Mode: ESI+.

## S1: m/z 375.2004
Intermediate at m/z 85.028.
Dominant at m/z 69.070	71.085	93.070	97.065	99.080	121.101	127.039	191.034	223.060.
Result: Composition C18H31O8+; not identified further. Retention 416 s.
Peaks: 69.070: C5H9+; 71.085: C5H11+; 85.028: C4H5O2+; 93.070: C7H9+; 97.065: C6H9O+; 99.080: C6H11O+; 121.101: C9H13+; 127.039: C6H7O3+; 191.034: C10H7O4+ (loss of C8H24O4)

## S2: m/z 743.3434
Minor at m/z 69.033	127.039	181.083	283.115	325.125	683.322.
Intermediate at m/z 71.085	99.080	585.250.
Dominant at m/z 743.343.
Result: Likely formula C34H56O16 ([M+Na]+, ion C34H56NaO16+). Class: Saccharolipids. Retention 379 s.
Peaks: 69.033: C4H5O+; 71.085: C5H11+; 99.080: C6H11O+; 127.039: C6H7O3+; 181.083: C8H14NaO3+; 283.115: C12H20NaO6+; 325.125: C14H22NaO7+; 585.250: C26H42NaO13+ (loss of C8H14O3); 683.322: C32H52NaO14+ (loss of C2H4O2); 743.343: C34H56NaO16+ precursor

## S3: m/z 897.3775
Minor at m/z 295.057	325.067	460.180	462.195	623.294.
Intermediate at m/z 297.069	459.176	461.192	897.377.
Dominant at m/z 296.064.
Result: Not annotated. Retention 412 s.

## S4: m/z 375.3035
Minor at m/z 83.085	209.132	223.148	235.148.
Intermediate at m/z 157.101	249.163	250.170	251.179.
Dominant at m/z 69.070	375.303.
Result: Composition C28H39+; not identified further. Retention 424 s.
Peaks: 69.070: C5H9+; 83.085: C6H11+; 157.101: C12H13+; 209.132: C16H17+ (loss of C12H22); 223.148: C17H19+ (loss of C11H20); 235.148: C18H19+ (loss of C10H20); 249.163: C19H21+ (loss of C9H18); 250.170: C19H22+•; 251.179: C19H23+ (loss of C9H16); 375.303: C28H39+ precursor

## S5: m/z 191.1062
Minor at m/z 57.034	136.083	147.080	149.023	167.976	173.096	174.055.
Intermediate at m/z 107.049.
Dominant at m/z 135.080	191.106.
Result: Composition C12H15O2+; not identified further. Retention 403 s.
Peaks: 57.034: C3H5O+ (loss of C9H10O); 107.049: C7H7O+ (loss of C5H8O); 135.080: C9H11O+ (loss of C3H4O); 147.080: C10H11O+ (loss of C2H4O); 191.106: C12H15O2+ precursor

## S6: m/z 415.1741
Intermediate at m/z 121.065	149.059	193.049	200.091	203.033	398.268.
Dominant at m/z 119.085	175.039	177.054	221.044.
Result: Composition C23H27O7+; not identified further. Retention 408 s.
Peaks: 119.085: C9H11+; 121.065: C8H9O+; 149.059: C9H9O2+; 175.039: C10H7O3+; 177.054: C10H9O3+; 193.049: C10H9O4+; 203.033: C11H7O4+; 221.044: C11H9O5+ (loss of C12H18O2)

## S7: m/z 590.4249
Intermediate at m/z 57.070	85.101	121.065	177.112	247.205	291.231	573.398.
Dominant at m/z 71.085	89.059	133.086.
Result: Composition C31H60NO9+; not identified further. Class: Phenol ethers. Retention 424 s.
Peaks: 57.070: C4H9+; 71.085: C5H11+; 85.101: C6H13+; 121.065: C8H9O+; 247.205: C17H27O+; 291.231: C19H31O2+; 573.398: C31H57O9+ (loss of NH3)

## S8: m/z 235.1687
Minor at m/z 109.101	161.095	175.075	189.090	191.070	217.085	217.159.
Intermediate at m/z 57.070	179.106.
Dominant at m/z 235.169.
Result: Likely formula C15H22O2 ([M+H]+, ion C15H23O2+). Retention 426 s.
Ranked candidates for C15H22O2 [M+H]+: 3,5-Ditert-butyl-4-hydroxybenzaldehyde, CC(C)(C)c1cc(C=O)cc(C(C)(C)C)c1O, p=0.38; 3,5-Di-tert-butylsalicylaldehyde, CC(C)(C)c1cc(C=O)c(O)c(C(C)(C)C)c1, p=0.19; 3,5-Di-tert-butylbenzoic acid, CC(C)(C)c1cc(C(=O)O)cc(C(C)(C)C)c1, p=0.04; something else, p=0.39
Peaks: 57.070: C4H9+ (loss of C11H14O2); 109.101: C8H13+ (loss of C7H10O2); 161.095: C11H13O+ (loss of C4H10O); 179.106: C11H15O2+ (loss of C4H8); 217.159: C15H21O+ (loss of H2O); 235.169: C15H23O2+ precursor

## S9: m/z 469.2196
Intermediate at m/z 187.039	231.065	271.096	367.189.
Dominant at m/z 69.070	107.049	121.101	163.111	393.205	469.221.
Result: Composition C27H33O7+; not identified further. Retention 379 s.
Peaks: 69.070: C5H9+; 107.049: C7H7O+; 121.101: C9H13+; 163.111: C11H15O+; 187.039: C11H7O3+; 231.065: C13H11O4+; 271.096: C16H15O4+ (loss of C11H18O3); 367.189: C23H27O4+ (loss of C4H6O3); 393.205: C25H29O4+ (loss of C2H4O3); 469.221: C27H33O7+ precursor

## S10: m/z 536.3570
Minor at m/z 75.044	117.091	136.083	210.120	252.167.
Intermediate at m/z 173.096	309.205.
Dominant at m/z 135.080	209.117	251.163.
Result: Likely formula C30H46O7 ([M+NH4]+, ion C30H50NO7+). Class: Benzene and substituted derivatives. Retention 409 s.
Peaks: 75.044: C3H7O2+; 117.091: C6H13O2+; 135.080: C9H11O+; 173.096: C12H13O+; 209.117: C12H17O3+; 251.163: C15H23O3+; 309.205: C18H29O4+

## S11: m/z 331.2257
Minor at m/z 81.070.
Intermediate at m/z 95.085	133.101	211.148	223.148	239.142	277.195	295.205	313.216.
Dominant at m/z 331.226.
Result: Composition C21H31O3+; not identified further. Retention 389 s.
Peaks: 81.070: C6H9+; 95.085: C7H11+; 133.101: C10H13+ (loss of C11H18O3); 211.148: C16H19+ (loss of C5H12O3); 277.195: C21H25+ (loss of 3 H2O); 295.205: C21H27O+ (loss of 2 H2O); 313.216: C21H29O2+ (loss of H2O); 331.226: C21H31O3+ precursor

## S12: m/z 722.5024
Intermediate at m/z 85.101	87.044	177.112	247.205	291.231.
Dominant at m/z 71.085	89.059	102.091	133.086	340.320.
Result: Composition C37H72NO12+; not identified further. Class: Phenol ethers. Retention 422 s.
Peaks: 71.085: C5H11+; 85.101: C6H13+; 87.044: C4H7O2+; 89.059: C4H9O2+; 133.086: C6H13O3+; 177.112: C8H17O4+; 247.205: C17H27O+; 291.231: C19H31O2+; 340.320: C21H42NO2+

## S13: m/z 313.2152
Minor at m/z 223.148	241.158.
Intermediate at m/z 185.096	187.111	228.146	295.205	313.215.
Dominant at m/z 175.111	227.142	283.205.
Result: Composition C21H29O2+; not identified further. Retention 378 s.
Peaks: 175.111: C12H15O+ (loss of C9H14O); 185.096: C13H13O+ (loss of C8H16O); 187.111: C13H15O+ (loss of C8H14O); 223.148: C17H19+ (loss of C4H10O2); 227.142: C16H19O+ (loss of C5H10O); 241.158: C17H21O+ (loss of C4H8O); 283.205: C20H27O+ (loss of CH2O); 295.205: C21H27O+ (loss of H2O); 313.215: C21H29O2+ precursor

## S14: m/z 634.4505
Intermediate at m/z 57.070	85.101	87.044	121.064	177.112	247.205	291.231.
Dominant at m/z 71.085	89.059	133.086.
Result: Composition C33H64NO10+; not identified further. Retention 423 s.
Peaks: 57.070: C4H9+; 71.085: C5H11+; 85.101: C6H13+; 87.044: C4H7O2+; 89.059: C4H9O2+; 121.064: C8H9O+; 133.086: C6H13O3+; 177.112: C8H17O4+; 247.205: C17H27O+; 291.231: C19H31O2+

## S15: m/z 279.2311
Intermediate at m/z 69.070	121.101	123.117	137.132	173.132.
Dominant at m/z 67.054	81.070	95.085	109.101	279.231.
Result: Composition C18H31O2+; not identified further. Retention 393 s.
Peaks: 67.054: C5H7+; 69.070: C5H9+; 81.070: C6H9+ (loss of C12H22O2); 95.085: C7H11+ (loss of C11H20O2); 109.101: C8H13+ (loss of C10H18O2); 121.101: C9H13+ (loss of C9H18O2); 123.117: C9H15+ (loss of C9H16O2); 137.132: C10H17+ (loss of C8H14O2); 279.231: C18H31O2+ precursor

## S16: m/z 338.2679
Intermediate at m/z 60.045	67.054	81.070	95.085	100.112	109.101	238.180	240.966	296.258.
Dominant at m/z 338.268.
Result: Composition C20H36NO3+; not identified further. Retention 420 s.
Peaks: 60.045: C2H6NO+; 67.054: C5H7+; 81.070: C6H9+; 95.085: C7H11+; 100.112: C6H14N+; 109.101: C8H13+; 238.180: C14H24NO2+ (loss of C6H12O); 296.258: C18H34NO2+ (loss of C2H2O); 338.268: C20H36NO3+ precursor

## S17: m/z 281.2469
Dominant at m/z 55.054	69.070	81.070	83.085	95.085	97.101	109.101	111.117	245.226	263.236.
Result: Composition C18H33O2+; not identified further. Class: Fatty Acyls. Retention 403 s.
Peaks: 55.054: C4H7+; 69.070: C5H9+; 81.070: C6H9+; 83.085: C6H11+ (loss of C12H22O2); 95.085: C7H11+ (loss of C11H22O2); 97.101: C7H13+ (loss of C11H20O2); 109.101: C8H13+ (loss of C10H20O2); 111.117: C8H15+ (loss of C10H18O2); 245.226: C18H29+ (loss of 2 H2O); 263.236: C18H31O+ (loss of H2O)

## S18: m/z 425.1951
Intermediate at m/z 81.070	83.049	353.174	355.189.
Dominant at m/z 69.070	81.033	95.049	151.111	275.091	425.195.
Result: Composition C25H29O6+; not identified further. Retention 379 s.
Peaks: 69.070: C5H9+; 81.033: C5H5O+; 81.070: C6H9+; 83.049: C5H7O+; 95.049: C6H7O+; 151.111: C10H15O+; 275.091: C15H15O5+ (loss of C10H14O); 353.174: C22H25O4+ (loss of C3H4O2); 355.189: C22H27O4+ (loss of C3H2O2); 425.195: C25H29O6+ precursor

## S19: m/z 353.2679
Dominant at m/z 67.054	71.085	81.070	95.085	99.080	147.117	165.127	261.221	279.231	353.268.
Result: Composition C21H37O4+; not identified further. Retention 389 s.
Peaks: 67.054: C5H7+; 71.085: C5H11+; 81.070: C6H9+; 95.085: C7H11+; 99.080: C6H11O+; 147.117: C11H15+; 165.127: C11H17O+ (loss of C10H20O3); 261.221: C18H29O+ (loss of C3H8O3); 279.231: C18H31O2+ (loss of C3H6O2); 353.268: C21H37O4+ precursor

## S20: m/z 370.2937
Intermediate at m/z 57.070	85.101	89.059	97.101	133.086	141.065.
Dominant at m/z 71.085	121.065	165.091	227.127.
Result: Composition C21H40NO4+; not identified further. Retention 428 s.
Peaks: 57.070: C4H9+; 71.085: C5H11+; 85.101: C6H13+; 97.101: C7H13+; 121.065: C8H9O+; 165.091: C10H13O2+; 227.127: C12H19O4+ (loss of C9H21N)

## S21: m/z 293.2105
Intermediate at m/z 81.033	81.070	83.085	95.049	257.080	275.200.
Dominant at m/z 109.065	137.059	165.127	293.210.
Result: Composition C18H29O3+; not identified further. Retention 395 s.
Peaks: 81.033: C5H5O+; 81.070: C6H9+; 83.085: C6H11+; 95.049: C6H7O+ (loss of C12H22O2); 109.065: C7H9O+ (loss of C11H20O2); 137.059: C8H9O2+ (loss of C10H20O); 165.127: C11H17O+ (loss of C7H12O2); 275.200: C18H27O2+ (loss of H2O); 293.210: C18H29O3+ precursor

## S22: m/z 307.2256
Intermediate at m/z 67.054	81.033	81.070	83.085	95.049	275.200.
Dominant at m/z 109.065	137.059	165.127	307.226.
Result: Composition C19H31O3+; not identified further. Retention 392 s.
Peaks: 67.054: C5H7+; 81.033: C5H5O+; 81.070: C6H9+; 83.085: C6H11+; 95.049: C6H7O+; 109.065: C7H9O+ (loss of C12H22O2); 137.059: C8H9O2+ (loss of C11H22O); 165.127: C11H17O+ (loss of C8H14O2); 275.200: C18H27O2+ (loss of CH4O); 307.226: C19H31O3+ precursor

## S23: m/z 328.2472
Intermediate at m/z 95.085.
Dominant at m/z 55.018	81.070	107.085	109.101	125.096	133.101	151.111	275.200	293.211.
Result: Composition C18H34NO4+; not identified further. Retention 395 s.
Peaks: 55.018: C3H3O+; 81.070: C6H9+; 95.085: C7H11+; 107.085: C8H11+; 109.101: C8H13+; 125.096: C8H13O+; 133.101: C10H13+ (loss of C8H21NO4); 151.111: C10H15O+ (loss of C8H19NO3); 275.200: C18H27O2+ (loss of 2 H2O + NH3); 293.211: C18H29O3+ (loss of H2O + NH3)

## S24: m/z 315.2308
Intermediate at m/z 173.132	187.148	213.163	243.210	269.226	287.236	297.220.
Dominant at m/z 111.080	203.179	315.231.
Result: Composition C21H31O2+; not identified further. Retention 405 s.
Peaks: 111.080: C7H11O+; 173.132: C13H17+ (loss of C8H14O2); 187.148: C14H19+ (loss of C7H12O2); 203.179: C15H23+ (loss of C6H8O2); 213.163: C16H21+ (loss of C5H10O2); 243.210: C18H27+ (loss of C3H4O2); 269.226: C20H29+ (loss of CH2O2); 287.236: C20H31O+ (loss of CO); 297.220: C21H29O+ (loss of H2O); 315.231: C21H31O2+ precursor

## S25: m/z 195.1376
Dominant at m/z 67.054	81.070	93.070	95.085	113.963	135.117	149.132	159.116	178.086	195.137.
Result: Composition C12H19O2+; not identified further. Retention 398 s.
Peaks: 67.054: C5H7+ (loss of C7H12O2); 81.070: C6H9+ (loss of C6H10O2); 93.070: C7H9+ (loss of C5H10O2); 95.085: C7H11+ (loss of C5H8O2); 135.117: C10H15+ (loss of C2H4O2); 149.132: C11H17+ (loss of CH2O2); 159.116: C12H15+ (loss of 2 H2O); 195.137: C12H19O2+ precursor

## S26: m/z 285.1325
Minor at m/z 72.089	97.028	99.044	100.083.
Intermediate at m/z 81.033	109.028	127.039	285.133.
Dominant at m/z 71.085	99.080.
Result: Best ion formula, uncertain: C14H21O6+. Retention 416 s.
Peaks: 71.085: C5H11+; 81.033: C5H5O+; 99.080: C6H11O+ (loss of C8H10O5); 109.028: C6H5O2+ (loss of C8H16O4); 127.039: C6H7O3+ (loss of C8H14O3); 285.133: C14H21O6+ precursor

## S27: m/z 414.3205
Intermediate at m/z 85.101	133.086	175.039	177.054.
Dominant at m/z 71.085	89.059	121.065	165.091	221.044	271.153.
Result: Likely formula C23H40O5 ([M+NH4]+, ion C23H44NO5+). Retention 428 s.
Peaks: 71.085: C5H11+; 85.101: C6H13+; 121.065: C8H9O+; 165.091: C10H13O2+; 177.054: C10H9O3+; 271.153: C14H23O5+ (loss of C9H21N)

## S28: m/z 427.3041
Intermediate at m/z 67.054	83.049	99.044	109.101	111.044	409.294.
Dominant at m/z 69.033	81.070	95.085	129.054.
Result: Composition C24H43O6+; not identified further. Class: Fatty Acyls. Retention 405 s.
Ranked candidates: CCCCCC=CCC=CCCCCCCCC(=O)OC(CO)C1OCC(O)C1O as [M+H]+, p=0.09; CCCCCCC(O)CC=CCCCCCCCC(=O)OC(CO)C1OCC(O)C1O as [M+H-H2O]+, p=0.04; something else, p=0.87
Peaks: 67.054: C5H7+; 69.033: C4H5O+; 81.070: C6H9+; 83.049: C5H7O+; 95.085: C7H11+; 99.044: C5H7O2+; 109.101: C8H13+; 111.044: C6H7O2+; 129.054: C6H9O3+; 409.294: C24H41O5+ (loss of H2O)

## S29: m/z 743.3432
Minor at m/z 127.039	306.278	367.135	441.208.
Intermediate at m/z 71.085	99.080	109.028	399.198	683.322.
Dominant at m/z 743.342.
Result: Likely formula C34H56O16 ([M+Na]+, ion C34H56NaO16+). Class: Saccharolipids. Retention 421 s.
Peaks: 71.085: C5H11+; 99.080: C6H11O+; 109.028: C6H5O2+; 127.039: C6H7O3+; 367.135: C16H24NaO8+; 399.198: C18H32NaO8+; 441.208: C20H34NaO9+; 683.322: C32H52NaO14+ (loss of C2H4O2); 743.342: C34H56NaO16+ precursor

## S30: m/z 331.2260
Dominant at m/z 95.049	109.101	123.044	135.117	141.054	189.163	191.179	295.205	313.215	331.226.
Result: Composition C21H31O3+; not identified further. Class: Prenol lipids. Retention 421 s.
Peaks: 95.049: C6H7O+; 109.101: C8H13+; 123.044: C7H7O2+; 135.117: C10H15+ (loss of C11H16O3); 141.054: C7H9O3+ (loss of C14H22); 189.163: C14H21+ (loss of C7H10O3); 191.179: C14H23+ (loss of C7H8O3); 295.205: C21H27O+ (loss of 2 H2O); 313.215: C21H29O2+ (loss of H2O); 331.226: C21H31O3+ precursor

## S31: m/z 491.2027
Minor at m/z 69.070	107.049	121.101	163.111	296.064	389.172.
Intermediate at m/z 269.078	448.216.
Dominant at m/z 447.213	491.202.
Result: Likely formula C27H32O7 ([M+Na]+, ion C27H32NaO7+). Retention 398 s.
Peaks: 69.070: C5H9+; 121.101: C9H13+; 163.111: C11H15O+; 269.078: C14H14NaO4+; 389.172: C23H26NaO4+ (loss of C4H6O3); 447.213: C26H32NaO5+ (loss of CO2); 491.202: C27H32NaO7+ precursor

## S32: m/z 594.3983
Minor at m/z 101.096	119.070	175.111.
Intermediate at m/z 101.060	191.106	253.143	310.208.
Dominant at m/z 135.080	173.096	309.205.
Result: Likely formula C33H52O8 ([M+NH4]+, ion C33H56NO8+). Retention 427 s.
Ranked candidates for C33H52O8 [M+NH4]+: CCCCOCCOCC(O)COc1ccc(C(C)(C)c2ccc(OCC(O)COCCOCCCC)cc2)cc1 (in silico), p=0.21; something else, p=0.79
Peaks: 101.060: C5H9O2+; 101.096: C6H13O+; 119.070: C5H11O3+; 135.080: C9H11O+; 173.096: C12H13O+; 175.111: C12H15O+; 191.106: C12H15O2+; 253.143: C14H21O4+; 309.205: C18H29O4+

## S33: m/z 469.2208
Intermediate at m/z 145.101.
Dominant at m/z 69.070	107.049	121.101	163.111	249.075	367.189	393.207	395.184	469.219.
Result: Composition C27H33O7+; not identified further. Retention 404 s.
Peaks: 69.070: C5H9+; 107.049: C7H7O+; 121.101: C9H13+; 145.101: C11H13+; 163.111: C11H15O+; 249.075: C13H13O5+; 367.189: C23H27O4+ (loss of C4H6O3); 395.184: C24H27O5+ (loss of C3H6O2); 469.219: C27H33O7+ precursor

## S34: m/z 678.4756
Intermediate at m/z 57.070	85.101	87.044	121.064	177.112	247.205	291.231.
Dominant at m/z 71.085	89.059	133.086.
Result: Composition C35H68NO11+; not identified further. Retention 423 s.
Peaks: 57.070: C4H9+; 71.085: C5H11+; 85.101: C6H13+; 87.044: C4H7O2+; 89.059: C4H9O2+; 121.064: C8H9O+; 133.086: C6H13O3+; 177.112: C8H17O4+; 247.205: C17H27O+; 291.231: C19H31O2+

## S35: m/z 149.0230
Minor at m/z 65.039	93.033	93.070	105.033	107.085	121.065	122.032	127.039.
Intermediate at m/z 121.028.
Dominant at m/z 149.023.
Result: Composition C8H5O3+; not identified further. Possibly formed in the source. Retention 414 s.
Peaks: 65.039: C5H5+ (loss of C3O3); 93.033: C6H5O+ (loss of C2O2); 105.033: C7H5O+ (loss of CO2); 121.028: C7H5O2+ (loss of CO); 149.023: C8H5O3+ precursor

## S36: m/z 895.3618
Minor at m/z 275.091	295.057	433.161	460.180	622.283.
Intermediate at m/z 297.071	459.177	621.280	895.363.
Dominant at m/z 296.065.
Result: No confident match or formula. Retention 418 s.

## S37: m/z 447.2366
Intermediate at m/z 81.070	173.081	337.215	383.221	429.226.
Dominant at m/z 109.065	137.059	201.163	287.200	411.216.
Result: Composition C25H35O7+; not identified further. Retention 399 s.
Peaks: 81.070: C6H9+; 109.065: C7H9O+; 137.059: C8H9O2+; 173.081: C8H13O4+; 201.163: C15H21+; 287.200: C19H27O2+ (loss of C6H8O5); 337.215: C23H29O2+ (loss of C2H6O5); 383.221: C24H31O4+ (loss of CH2O2 + H2O); 411.216: C25H31O5+ (loss of 2 H2O); 429.226: C25H33O6+ (loss of H2O)

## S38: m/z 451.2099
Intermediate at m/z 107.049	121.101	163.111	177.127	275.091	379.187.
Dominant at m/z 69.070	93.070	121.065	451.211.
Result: Composition C27H31O6+; not identified further. Retention 394 s.
Peaks: 69.070: C5H9+; 93.070: C7H9+; 107.049: C7H7O+; 121.065: C8H9O+; 121.101: C9H13+; 163.111: C11H15O+; 177.127: C12H17O+; 275.091: C15H15O5+ (loss of C12H16O); 451.211: C27H31O6+ precursor

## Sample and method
Organism listed for the study: Alternaria
Acquired on: Q Exactive
Extract: ethyl acetate
Method: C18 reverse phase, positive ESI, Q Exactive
Project: Chemical and Genetic Fungal Diversity
Tags: LCMS, ALTERNARIA
